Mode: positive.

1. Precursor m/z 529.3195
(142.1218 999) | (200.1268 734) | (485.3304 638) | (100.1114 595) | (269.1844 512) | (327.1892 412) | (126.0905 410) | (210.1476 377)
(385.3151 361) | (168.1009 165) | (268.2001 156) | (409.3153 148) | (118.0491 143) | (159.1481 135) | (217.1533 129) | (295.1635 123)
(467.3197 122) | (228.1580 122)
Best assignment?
Ion C25H45N4O8+, likely [M+H]+ of C25H44N4O8; structure open. (p = 0.99). Elutes at 4.7 min.
Peak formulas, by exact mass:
100.1114 C6H14N+
118.0491 C4H8NO3+
126.0905 C7H12NO+
142.1218 C8H16NO+
159.1481 C8H19N2O+
168.1009 C9H14NO2+
200.1268 C10H18NO3+
210.1476 C12H20NO2+
217.1533 C10H21N2O3+
228.1580 C12H22NO3+
268.2001 C14H26N3O2+
269.1844 C14H25N2O3+
295.1635 C15H23N2O4+
327.1892 C16H27N2O5+
385.3151 C20H41N4O3+
409.3153 C22H41N4O3+
467.3197 C24H43N4O5+ loss of CH2O3
485.3304 C24H45N4O6+ loss of CO2

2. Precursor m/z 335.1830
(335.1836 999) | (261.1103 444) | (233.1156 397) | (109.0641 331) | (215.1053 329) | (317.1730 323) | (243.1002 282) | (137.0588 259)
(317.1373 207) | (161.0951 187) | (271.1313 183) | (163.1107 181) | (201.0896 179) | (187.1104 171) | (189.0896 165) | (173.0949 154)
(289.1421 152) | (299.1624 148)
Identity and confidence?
Composition C19H27O5+; not identified further. (p = 1.00). Elutes at 5.1 min.
Peak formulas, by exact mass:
109.0641 C7H9O+
137.0588 C8H9O2+
161.0951 C11H13O+
163.1107 C11H15O+
173.0949 C12H13O+
187.1104 C13H15O+
189.0896 C12H13O2+
201.0896 C13H13O2+
215.1053 C14H15O2+
233.1156 C14H17O3+
261.1103 C15H17O4+ loss of C4H10O
271.1313 C17H19O3+ loss of C2H8O2
289.1421 C17H21O4+ loss of C2H6O
299.1624 C19H23O3+ loss of 2 H2O
317.1730 C19H25O4+ loss of H2O
335.1836 C19H27O5+ (precursor)

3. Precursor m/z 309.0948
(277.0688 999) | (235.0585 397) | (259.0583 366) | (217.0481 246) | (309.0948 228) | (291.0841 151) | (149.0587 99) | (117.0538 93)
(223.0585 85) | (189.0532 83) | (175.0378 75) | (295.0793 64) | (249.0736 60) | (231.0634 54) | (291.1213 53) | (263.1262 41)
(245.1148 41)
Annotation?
Composition C15H17O7+; not identified further. (p = 1.00). Elutes at 4.7 min.
Peak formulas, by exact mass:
117.0538 C5H9O3+
149.0587 C9H9O2+
175.0378 C10H7O3+
189.0532 C11H9O3+
217.0481 C12H9O4+ loss of C3H8O3
223.0585 C11H11O5+ loss of C4H6O2
231.0634 C13H11O4+ loss of C2H6O3
235.0585 C12H11O5+ loss of C3H6O2
249.0736 C13H13O5+ loss of C2H4O2
259.0583 C14H11O5+ loss of CH6O2
277.0688 C14H13O6+ loss of CH4O
291.0841 C15H15O6+ loss of H2O
295.0793 C14H15O7+ loss of CH2
309.0948 C15H17O7+ (precursor)

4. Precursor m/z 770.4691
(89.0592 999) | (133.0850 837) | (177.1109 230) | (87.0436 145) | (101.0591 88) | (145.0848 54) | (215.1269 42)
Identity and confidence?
Ion C33H72NO18+, likely [M+NH4]+ of C33H68O18; structure open. (p = 0.90). Elutes at 4.6 min.
Chance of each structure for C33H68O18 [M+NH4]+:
OCCOCCOCCOCCOCCOCC(COCCOCCOCCOCCOCCO)OCCOCCOCCOCCOCCO (0.13)
other (0.87)
Peak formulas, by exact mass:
87.0436 C4H7O2+
89.0592 C4H9O2+
101.0591 C5H9O2+
133.0850 C6H13O3+
145.0848 C7H13O3+
177.1109 C8H17O4+
215.1269 C11H19O4+

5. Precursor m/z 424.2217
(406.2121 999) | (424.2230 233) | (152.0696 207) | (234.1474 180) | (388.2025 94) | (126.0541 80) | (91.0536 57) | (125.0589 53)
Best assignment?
Ion C23H35ClNO4+, likely [M+H]+ of C23H34ClNO4; structure open. (p = 0.90). Elutes at 4.9 min.
Peak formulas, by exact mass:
91.0536 C7H7+
125.0589 C7H9O2+
126.0541 C6H8NO2+
152.0696 C8H10NO2+
234.1474 C14H20NO2+
406.2121 C23H33ClNO3+ loss of H2O
424.2230 C23H35ClNO4+ (precursor)

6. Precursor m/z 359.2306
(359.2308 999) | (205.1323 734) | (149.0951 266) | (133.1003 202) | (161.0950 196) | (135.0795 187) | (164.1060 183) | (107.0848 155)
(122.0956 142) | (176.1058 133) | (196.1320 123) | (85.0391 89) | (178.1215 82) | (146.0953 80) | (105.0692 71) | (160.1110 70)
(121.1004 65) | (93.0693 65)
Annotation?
Composition C21H31N2O3+; not identified further. (p = 0.93). Elutes at 4.7 min.
Peak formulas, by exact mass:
85.0391 C3H5N2O+
93.0693 C7H9+
105.0692 C8H9+
107.0848 C8H11+
121.1004 C9H13+
122.0956 C8H12N+
133.1003 C10H13+
135.0795 C9H11O+
146.0953 C10H12N+
149.0951 C10H13O+
160.1110 C11H14N+
161.0950 C11H13O+
164.1060 C10H14NO+
176.1058 C11H14NO+
178.1215 C11H16NO+
196.1320 C11H18NO2+
205.1323 C12H17N2O+
359.2308 C21H31N2O3+ (precursor)

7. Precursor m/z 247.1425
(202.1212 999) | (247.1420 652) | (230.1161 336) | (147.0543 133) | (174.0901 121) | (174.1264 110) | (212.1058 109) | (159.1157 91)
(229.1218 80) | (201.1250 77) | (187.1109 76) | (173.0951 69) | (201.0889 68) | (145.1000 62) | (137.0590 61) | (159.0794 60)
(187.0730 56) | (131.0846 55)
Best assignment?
Composition C14H19N2O2+; not identified further. (p = 1.00). Elutes at 4.8 min.
Peak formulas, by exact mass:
131.0846 C10H11+
137.0590 C8H9O2+
145.1000 C11H13+
147.0543 C8H7N2O+
159.0794 C11H11O+ loss of C3H8N2O
159.1157 C12H15+ loss of C2H4N2O2
173.0951 C12H13O+ loss of C2H6N2O
174.0901 C11H12NO+ loss of C3H7NO
174.1264 C12H16N+ loss of C2H3NO2
187.1109 C13H15O+ loss of CH4N2O
201.0889 C13H13O2+ loss of CH6N2
202.1212 C13H16NO+ loss of CH3NO
212.1058 C14H14NO+ loss of H2O + NH3
230.1161 C14H16NO2+ loss of NH3
247.1420 C14H19N2O2+ (precursor)

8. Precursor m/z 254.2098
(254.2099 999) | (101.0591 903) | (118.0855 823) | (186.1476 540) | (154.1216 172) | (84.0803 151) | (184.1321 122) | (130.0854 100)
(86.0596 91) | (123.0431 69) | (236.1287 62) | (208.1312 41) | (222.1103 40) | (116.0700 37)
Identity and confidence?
Composition C15H28NO2+; not identified further. (p = 1.00). Elutes at 4.8 min.
Peak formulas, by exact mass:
84.0803 C5H10N+
86.0596 C4H8NO+
101.0591 C5H9O2+
116.0700 C5H10NO2+
118.0855 C5H12NO2+
123.0431 C7H7O2+
130.0854 C6H12NO2+
154.1216 C9H16NO+
184.1321 C10H18NO2+ loss of C5H10
186.1476 C10H20NO2+ loss of C5H8
254.2099 C15H28NO2+ (precursor)

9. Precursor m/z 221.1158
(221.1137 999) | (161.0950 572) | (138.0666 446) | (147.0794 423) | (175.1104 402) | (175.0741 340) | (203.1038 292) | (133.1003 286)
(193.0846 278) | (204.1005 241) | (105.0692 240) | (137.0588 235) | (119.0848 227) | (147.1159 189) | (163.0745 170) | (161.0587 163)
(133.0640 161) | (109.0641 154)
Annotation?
No annotation. Elutes at 5.0 min.

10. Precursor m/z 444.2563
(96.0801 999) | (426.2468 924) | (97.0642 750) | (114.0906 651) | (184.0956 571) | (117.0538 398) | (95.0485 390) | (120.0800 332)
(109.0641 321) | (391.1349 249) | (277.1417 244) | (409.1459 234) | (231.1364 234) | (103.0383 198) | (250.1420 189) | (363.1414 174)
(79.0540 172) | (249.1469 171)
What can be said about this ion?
Composition C22H38NO8+; not identified further. (p = 0.99). Elutes at 4.6 min.
Peak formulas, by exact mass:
79.0540 C6H7+
95.0485 C6H7O+
96.0801 C6H10N+
97.0642 C6H9O+
103.0383 C4H7O3+
109.0641 C7H9O+
114.0906 C6H12NO+
117.0538 C5H9O3+
120.0800 C8H10N+
184.0956 C9H14NO3+
231.1364 C15H19O2+
249.1469 C15H21O3+
250.1420 C14H20NO3+
426.2468 C22H36NO7+ loss of H2O

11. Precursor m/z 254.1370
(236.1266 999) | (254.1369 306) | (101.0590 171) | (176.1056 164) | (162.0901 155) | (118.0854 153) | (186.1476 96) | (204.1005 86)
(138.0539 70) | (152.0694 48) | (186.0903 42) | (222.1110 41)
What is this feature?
Ion C13H20NO4+, likely [M+H]+ of C13H19NO4; structure open. (p = 0.96). Elutes at 5.0 min.
Peak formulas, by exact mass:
101.0590 C5H9O2+
118.0854 C5H12NO2+
138.0539 C7H8NO2+
152.0694 C8H10NO2+
162.0901 C10H12NO+ loss of C3H8O3
176.1056 C11H14NO+ loss of C2H6O3
186.0903 C12H12NO+ loss of CH8O3
204.1005 C12H14NO2+ loss of CH6O2
222.1110 C12H16NO3+ loss of CH4O
236.1266 C13H18NO3+ loss of H2O
254.1369 C13H20NO4+ (precursor)

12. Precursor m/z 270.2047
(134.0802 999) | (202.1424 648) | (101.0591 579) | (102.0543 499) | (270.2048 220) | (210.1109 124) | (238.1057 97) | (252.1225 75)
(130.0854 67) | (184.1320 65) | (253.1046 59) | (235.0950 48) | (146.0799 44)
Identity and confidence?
Composition C15H28NO3+; not identified further. Likely class: Carboxylic acids and derivatives. (p = 0.95). Elutes at 4.8 min.
Peak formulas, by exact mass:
101.0591 C5H9O2+
102.0543 C4H8NO2+
130.0854 C6H12NO2+
134.0802 C5H12NO3+
146.0799 C6H12NO3+
184.1320 C10H18NO2+ loss of C5H10O
202.1424 C10H20NO3+ loss of C5H8
270.2048 C15H28NO3+ (precursor)

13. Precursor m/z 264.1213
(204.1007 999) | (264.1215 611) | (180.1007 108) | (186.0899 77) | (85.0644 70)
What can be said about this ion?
Composition C14H18NO4+; not identified further. (p = 1.00). Elutes at 5.1 min.
Peak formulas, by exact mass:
85.0644 C5H9O+
180.1007 C10H14NO2+ loss of C4H4O2
186.0899 C12H12NO+ loss of C2H6O3
204.1007 C12H14NO2+ loss of C2H4O2
264.1215 C14H18NO4+ (precursor)

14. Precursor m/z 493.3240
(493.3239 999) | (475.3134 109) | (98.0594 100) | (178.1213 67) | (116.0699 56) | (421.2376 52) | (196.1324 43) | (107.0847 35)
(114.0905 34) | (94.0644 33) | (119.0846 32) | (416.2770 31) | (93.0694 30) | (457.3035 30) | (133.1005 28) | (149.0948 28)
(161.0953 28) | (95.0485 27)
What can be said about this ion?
Ion formula probably C27H45N2O6+. (p = 0.84). Elutes at 5.0 min.
Peak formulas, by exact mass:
93.0694 C7H9+
94.0644 C6H8N+
95.0485 C6H7O+
98.0594 C5H8NO+
107.0847 C8H11+
114.0905 C6H12NO+
116.0699 C5H10NO2+
119.0846 C9H11+
133.1005 C10H13+
149.0948 C10H13O+
161.0953 C11H13O+
178.1213 C11H16NO+
196.1324 C11H18NO2+
416.2770 C25H38NO4+ loss of C2H7NO2
457.3035 C27H41N2O4+ loss of 2 H2O
475.3134 C27H43N2O5+ loss of H2O
493.3239 C27H45N2O6+ (precursor)

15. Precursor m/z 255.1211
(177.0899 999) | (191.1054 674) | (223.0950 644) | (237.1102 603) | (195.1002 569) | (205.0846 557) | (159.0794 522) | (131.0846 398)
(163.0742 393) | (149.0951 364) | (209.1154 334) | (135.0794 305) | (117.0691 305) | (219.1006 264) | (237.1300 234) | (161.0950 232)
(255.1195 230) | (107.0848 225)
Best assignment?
Ion C13H19O5+, likely [M+H]+ of C13H18O5; structure open. (p = 0.84). Elutes at 5.0 min.
Peak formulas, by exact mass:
107.0848 C8H11+
117.0691 C9H9+
131.0846 C10H11+
135.0794 C9H11O+
149.0951 C10H13O+
159.0794 C11H11O+ loss of C2H8O4
161.0950 C11H13O+ loss of C2H6O4
163.0742 C10H11O2+ loss of C3H8O3
177.0899 C11H13O2+ loss of C2H6O3
191.1054 C12H15O2+ loss of CH2O2 + H2O
195.1002 C11H15O3+ loss of C2H4O2
205.0846 C12H13O3+ loss of CH6O2
209.1154 C12H17O3+ loss of CH2O2
219.1006 C13H15O3+ loss of 2 H2O
223.0950 C12H15O4+ loss of CH4O
237.1102 C13H17O4+ loss of H2O
255.1195 C13H19O5+ (precursor)

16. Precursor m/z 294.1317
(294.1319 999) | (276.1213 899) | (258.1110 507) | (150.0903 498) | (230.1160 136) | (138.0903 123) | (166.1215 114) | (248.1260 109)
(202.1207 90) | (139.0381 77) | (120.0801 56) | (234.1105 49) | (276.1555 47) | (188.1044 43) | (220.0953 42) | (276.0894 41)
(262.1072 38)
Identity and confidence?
Ion C15H20NO5+, likely [M+H]+ of C15H19NO5; structure open. (p = 0.82). Elutes at 4.8 min.
Peak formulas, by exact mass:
120.0801 C8H10N+
138.0903 C8H12NO+
139.0381 C7H7O3+
150.0903 C9H12NO+
166.1215 C10H16NO+
202.1207 C13H16NO+ loss of C2H4O4
220.0953 C12H14NO3+ loss of C3H6O2
230.1160 C14H16NO2+ loss of CH2O2 + H2O
234.1105 C13H16NO3+ loss of C2H4O2
248.1260 C14H18NO3+ loss of CH2O2
258.1110 C15H16NO3+ loss of 2 H2O
276.1213 C15H18NO4+ loss of H2O
294.1319 C15H20NO5+ (precursor)

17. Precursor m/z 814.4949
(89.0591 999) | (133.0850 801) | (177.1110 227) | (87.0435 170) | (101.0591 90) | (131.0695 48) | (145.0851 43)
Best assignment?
Ion C35H76NO19+, likely [M+NH4]+ of C35H72O19; structure open. (p = 0.90). Elutes at 4.7 min.
Chance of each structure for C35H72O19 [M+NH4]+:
OCCOCCOCCOCCOCCOCCOCCOCCOCCOCCOCCOCCOCCOCCOCCOCCOCC(O)CO (in silico) (0.08)
OCCOCCOCCOCCOCC(COCCOCCOCCO)(COCCOCCOCCOCCO)COCCOCCOCCOCCO (0.05)
other (0.87)
Peak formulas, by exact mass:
87.0435 C4H7O2+
89.0591 C4H9O2+
101.0591 C5H9O2+
131.0695 C6H11O3+
133.0850 C6H13O3+
145.0851 C7H13O3+
177.1110 C8H17O4+

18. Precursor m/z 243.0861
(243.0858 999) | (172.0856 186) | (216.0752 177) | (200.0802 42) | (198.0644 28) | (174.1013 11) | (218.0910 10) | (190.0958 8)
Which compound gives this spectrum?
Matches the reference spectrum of lumichrome. Formula C12H10N4O2, ion [M+H]+, structure Cc1cc2nc3nc(O)nc(O)c3nc2cc1C. Elutes at 5.0 min.
Peak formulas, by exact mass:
172.0856 C10H10N3+ loss of C2HNO2
198.0644 C11H8N3O+ loss of CH3NO
200.0802 C11H10N3O+ loss of HNCO
216.0752 C11H10N3O2+ loss of HCN
243.0858 C12H11N4O2+ (precursor)

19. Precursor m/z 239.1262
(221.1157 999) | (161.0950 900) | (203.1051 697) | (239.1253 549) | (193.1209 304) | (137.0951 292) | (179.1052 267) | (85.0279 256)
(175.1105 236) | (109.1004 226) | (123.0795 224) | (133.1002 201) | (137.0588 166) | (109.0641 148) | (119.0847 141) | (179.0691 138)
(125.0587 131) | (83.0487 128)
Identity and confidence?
Ion C13H19O4+, likely [M+H]+ of C13H18O4; structure open. (p = 0.82). Elutes at 5.0 min.
Peak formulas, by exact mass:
83.0487 C5H7O+
85.0279 C4H5O2+
109.0641 C7H9O+
109.1004 C8H13+
119.0847 C9H11+
123.0795 C8H11O+
125.0587 C7H9O2+
133.1002 C10H13+
137.0588 C8H9O2+
137.0951 C9H13O+
161.0950 C11H13O+ loss of C2H6O3
175.1105 C12H15O+ loss of CH2O2 + H2O
179.0691 C10H11O3+ loss of C3H8O
179.1052 C11H15O2+ loss of C2H4O2
193.1209 C12H17O2+ loss of CH2O2
203.1051 C13H15O2+ loss of 2 H2O
221.1157 C13H17O3+ loss of H2O
239.1253 C13H19O4+ (precursor)

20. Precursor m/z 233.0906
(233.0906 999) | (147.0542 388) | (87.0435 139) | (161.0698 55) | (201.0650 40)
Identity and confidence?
Ion C12H13N2O3+, likely [M+H]+ of C12H12N2O3; structure open. (p = 0.97). Elutes at 5.1 min.
Chance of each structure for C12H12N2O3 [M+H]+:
methyl 3-(4-oxoquinazolin-3-yl)propanoate, COC(=O)CCn1cnc2ccccc2c1=O (0.23)
other (0.77)
Peak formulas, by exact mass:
87.0435 C4H7O2+
147.0542 C8H7N2O+ loss of C4H6O2
161.0698 C9H9N2O+ loss of C3H4O2
201.0650 C11H9N2O2+ loss of CH4O
233.0906 C12H13N2O3+ (precursor)

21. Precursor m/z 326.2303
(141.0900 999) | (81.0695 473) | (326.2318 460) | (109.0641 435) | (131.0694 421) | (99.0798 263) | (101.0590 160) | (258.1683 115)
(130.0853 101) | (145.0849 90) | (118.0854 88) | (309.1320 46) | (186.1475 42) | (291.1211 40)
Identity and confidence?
Composition C18H32NO4+; not identified further. (p = 0.99). Elutes at 5.0 min.
Peak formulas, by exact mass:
81.0695 C6H9+
99.0798 C6H11O+
101.0590 C5H9O2+
109.0641 C7H9O+
118.0854 C5H12NO2+
130.0853 C6H12NO2+
131.0694 C6H11O3+
141.0900 C8H13O2+
145.0849 C7H13O3+
186.1475 C10H20NO2+
258.1683 C13H24NO4+ loss of C5H8
326.2318 C18H32NO4+ (precursor)

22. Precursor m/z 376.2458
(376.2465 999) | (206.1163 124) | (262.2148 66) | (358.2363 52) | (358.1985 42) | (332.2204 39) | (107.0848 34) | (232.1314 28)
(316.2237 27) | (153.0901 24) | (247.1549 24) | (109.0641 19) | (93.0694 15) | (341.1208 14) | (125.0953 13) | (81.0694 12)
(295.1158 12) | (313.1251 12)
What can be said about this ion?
Composition C22H34NO4+; not identified further. (p = 0.99). Elutes at 4.6 min.
Peak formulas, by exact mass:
81.0694 C6H9+
93.0694 C7H9+
107.0848 C8H11+
109.0641 C7H9O+
125.0953 C8H13O+
153.0901 C9H13O2+
206.1163 C12H16NO2+
232.1314 C14H18NO2+
247.1549 C15H21NO2+•
262.2148 C17H28NO+
332.2204 C20H30NO3+ loss of C2H4O
358.2363 C22H32NO3+ loss of H2O
376.2465 C22H34NO4+ (precursor)

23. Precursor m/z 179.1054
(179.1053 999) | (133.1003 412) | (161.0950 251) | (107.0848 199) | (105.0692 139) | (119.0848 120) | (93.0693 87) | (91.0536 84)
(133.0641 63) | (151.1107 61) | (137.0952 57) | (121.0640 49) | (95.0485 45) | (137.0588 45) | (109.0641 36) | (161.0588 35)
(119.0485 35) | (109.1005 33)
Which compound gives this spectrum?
Composition C11H15O2+; not identified further. (p = 1.00). Elutes at 4.7 min.
Peak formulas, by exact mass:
91.0536 C7H7+ loss of C4H8O2
93.0693 C7H9+ loss of C4H6O2
95.0485 C6H7O+ loss of C5H8O
105.0692 C8H9+ loss of C3H6O2
107.0848 C8H11+ loss of C3H4O2
109.0641 C7H9O+ loss of C4H6O
109.1005 C8H13+ loss of C3H2O2
119.0485 C8H7O+ loss of C3H8O
119.0848 C9H11+ loss of C2H4O2
121.0640 C8H9O+ loss of C3H6O
133.0641 C9H9O+ loss of C2H6O
133.1003 C10H13+ loss of CH2O2
137.0588 C8H9O2+ loss of C3H6
137.0952 C9H13O+ loss of C2H2O
151.1107 C10H15O+ loss of CO
161.0950 C11H13O+ loss of H2O
179.1053 C11H15O2+ (precursor)

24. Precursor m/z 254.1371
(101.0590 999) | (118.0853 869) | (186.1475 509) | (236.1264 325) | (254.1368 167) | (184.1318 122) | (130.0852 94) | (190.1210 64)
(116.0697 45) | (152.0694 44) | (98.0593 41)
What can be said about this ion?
Composition C13H20NO4+; not identified further. (p = 0.96). Elutes at 4.6 min.
Peak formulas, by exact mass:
98.0593 C5H8NO+
101.0590 C5H9O2+
116.0697 C5H10NO2+
118.0853 C5H12NO2+
130.0852 C6H12NO2+
152.0694 C8H10NO2+
184.1318 C10H18NO2+ loss of C3H2O2
190.1210 C12H16NO+ loss of CH2O2 + H2O
236.1264 C13H18NO3+ loss of H2O
254.1368 C13H20NO4+ (precursor)

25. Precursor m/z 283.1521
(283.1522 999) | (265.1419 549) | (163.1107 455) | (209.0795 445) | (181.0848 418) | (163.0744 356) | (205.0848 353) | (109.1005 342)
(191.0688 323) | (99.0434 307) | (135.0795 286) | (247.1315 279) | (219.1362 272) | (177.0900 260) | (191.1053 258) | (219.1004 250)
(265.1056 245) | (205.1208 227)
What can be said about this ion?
Composition C15H23O5+; not identified further. (p = 1.00). Elutes at 5.0 min.
Peak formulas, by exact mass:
99.0434 C5H7O2+
109.1005 C8H13+
135.0795 C9H11O+
163.0744 C10H11O2+
163.1107 C11H15O+
177.0900 C11H13O2+
181.0848 C10H13O3+
191.1053 C12H15O2+ loss of C3H8O3
205.0848 C12H13O3+ loss of C3H10O2
205.1208 C13H17O2+ loss of C2H6O3
209.0795 C11H13O4+ loss of C4H10O
219.1004 C13H15O3+ loss of C2H8O2
219.1362 C14H19O2+ loss of CH2O2 + H2O
247.1315 C15H19O3+ loss of 2 H2O
265.1419 C15H21O4+ loss of H2O
283.1522 C15H23O5+ (precursor)

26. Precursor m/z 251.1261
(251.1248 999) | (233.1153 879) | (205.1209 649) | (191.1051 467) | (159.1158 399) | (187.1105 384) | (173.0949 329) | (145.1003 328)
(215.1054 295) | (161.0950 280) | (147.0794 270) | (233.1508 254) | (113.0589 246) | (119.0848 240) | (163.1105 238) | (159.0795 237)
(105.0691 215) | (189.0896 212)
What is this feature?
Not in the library, but it fragments like parthenolide (C=C1C(=O)OC2C1CCC(C)=CCCC1(C)OC21) offset by +1.9793 = +O -CH2. So [M+H]+ of C14H18O4. The link is tentative. Elutes at 4.9 min.
Peak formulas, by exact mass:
105.0691 C8H9+
119.0848 C9H11+
145.1003 C11H13+
147.0794 C10H11O+
159.0795 C11H11O+ loss of C3H8O3
159.1158 C12H15+ loss of C2H4O4
161.0950 C11H13O+ loss of C3H6O3
163.1105 C11H15O+ loss of C3H4O3
173.0949 C12H13O+ loss of C2H6O3
187.1105 C13H15O+ loss of CH2O2 + H2O
189.0896 C12H13O2+ loss of C2H6O2
191.1051 C12H15O2+ loss of C2H4O2
205.1209 C13H17O2+ loss of CH2O2
215.1054 C14H15O2+ loss of 2 H2O
233.1153 C14H17O3+ loss of H2O
251.1248 C14H19O4+ (precursor)

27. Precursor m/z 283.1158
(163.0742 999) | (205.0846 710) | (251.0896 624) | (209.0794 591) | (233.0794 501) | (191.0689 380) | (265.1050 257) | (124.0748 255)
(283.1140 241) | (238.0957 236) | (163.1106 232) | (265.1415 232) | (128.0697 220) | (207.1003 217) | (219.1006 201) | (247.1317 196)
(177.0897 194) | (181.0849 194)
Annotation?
Composition C14H19O6+; not identified further. (p = 1.00). Elutes at 4.6 min.
Peak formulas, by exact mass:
163.0742 C10H11O2+
163.1106 C11H15O+
177.0897 C11H13O2+
181.0849 C10H13O3+
191.0689 C11H11O3+ loss of C3H8O3
205.0846 C12H13O3+ loss of C2H6O3
207.1003 C12H15O3+ loss of C2H4O3
209.0794 C11H13O4+ loss of C3H6O2
219.1006 C13H15O3+ loss of CH2O2 + H2O
233.0794 C13H13O4+ loss of CH6O2
251.0896 C13H15O5+ loss of CH4O
265.1050 C14H17O5+ loss of H2O
283.1140 C14H19O6+ (precursor)

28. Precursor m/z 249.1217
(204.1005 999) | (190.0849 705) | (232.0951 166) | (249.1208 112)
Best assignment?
Ion C13H17N2O3+, likely [M+H]+ of C13H16N2O3; structure open. (p = 0.93). Elutes at 4.7 min.
Chance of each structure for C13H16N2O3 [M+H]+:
2-(5-methoxy-1,3-dimethyl-2-oxoindol-3-yl)acetamide, COc1ccc2c(c1)C(C)(CC(N)=O)C(=O)N2C (0.30)
other (0.70)
Peak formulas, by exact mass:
190.0849 C11H12NO2+ loss of C2H5NO
204.1005 C12H14NO2+ loss of CH3NO
232.0951 C13H14NO3+ loss of NH3
249.1208 C13H17N2O3+ (precursor)

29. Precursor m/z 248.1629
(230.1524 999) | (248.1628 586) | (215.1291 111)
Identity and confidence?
Ion C15H22NO2+, likely [M+H]+ of C15H21NO2; structure open. (p = 0.80). Elutes at 4.6 min.
Peak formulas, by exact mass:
215.1291 C14H17NO+•
230.1524 C15H20NO+ loss of H2O
248.1628 C15H22NO2+ (precursor)

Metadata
Source given for the study: environmental samples
Acquired on: Q Exactive
Bloom: 3
Extract: PPL solid-phase extraction
Setting: BEAST 2018 mesocosm experiment
Material: seawater dissolved organic matter
Project: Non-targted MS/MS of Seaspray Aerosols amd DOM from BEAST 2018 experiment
Tags: DOM, Seaspray, Aerosol
Accession: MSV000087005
